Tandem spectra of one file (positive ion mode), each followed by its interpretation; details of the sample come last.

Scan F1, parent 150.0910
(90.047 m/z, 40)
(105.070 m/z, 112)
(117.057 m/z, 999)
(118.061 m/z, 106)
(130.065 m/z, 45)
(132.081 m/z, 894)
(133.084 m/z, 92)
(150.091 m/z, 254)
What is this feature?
C9H12NO+; most likely C9H11NO as [M+H]+. No structure assigned. (p = 1.00). Retention time: 6.4 min.
Assigned peaks: 105.070 C8H9+; 117.057 C8H7N+•; 132.081 C9H10N+; 150.091 precursor
Chance of each structure for C9H11NO [M+H]+: Cathinone, CC(N)C(=O)c1ccccc1: 37%; 2-amino-1-(4-methylphenyl)ethanone, Cc1ccc(C(=O)CN)cc1: 5%; 2-(methylamino)-1-phenylethanone, CNCC(=O)c1ccccc1: 4%; other: 54%

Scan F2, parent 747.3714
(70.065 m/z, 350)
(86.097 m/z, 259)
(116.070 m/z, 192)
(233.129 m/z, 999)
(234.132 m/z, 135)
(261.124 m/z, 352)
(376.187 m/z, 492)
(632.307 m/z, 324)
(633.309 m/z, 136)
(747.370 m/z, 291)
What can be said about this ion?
C39H51N6O9+; most likely C39H50N6O9 as [M+H]+. No structure assigned. (p = 0.99). Retention time: 6.4 min.
Assigned peaks: 70.065 C4H8N+; 86.097 C5H12N+; 116.070 C5H10NO2+; 233.129 C13H17N2O2+; 261.124 C14H17N2O3+; 376.187 C19H26N3O5+; 632.307 C34H42N5O7+; 747.370 precursor
Chance of each structure for C39H50N6O9 [M+H]+: CC(C)CC(NC(=O)C(Cc1ccccc1)NC(=O)C1CCC(=O)N1)C(=O)N1CCCC1C(=O)NC(Cc1ccc(O)cc1)C(=O)N1CCCC1C(=O)O (in silico): 16%; other: 84%

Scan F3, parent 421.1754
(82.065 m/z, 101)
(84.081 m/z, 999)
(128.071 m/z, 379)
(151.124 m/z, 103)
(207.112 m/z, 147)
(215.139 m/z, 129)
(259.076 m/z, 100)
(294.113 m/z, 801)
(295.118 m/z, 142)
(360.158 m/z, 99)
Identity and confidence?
C24H25N2O5+ fits the precursor and fragments; [M+H]+ of C24H24N2O5. Structure not assigned. Retention time: 6.4 min.
Assigned peaks: 82.065 C5H8N+; 84.081 C5H10N+; 128.071 C6H10NO2+; 151.124 C9H15N2+; 207.112 C11H15N2O2+; 259.076 C18H11O2+; 294.113 C18H16NO3+; 360.158 C23H22NO3+

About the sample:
Sample origin: Burkholderia
Instrument: impact
Extract: solid-phase extraction
Strain: Burkholderia multivorans CF-1
Medium: LB
Time: 48 h
Project: Burkholderia trimethoprim LB
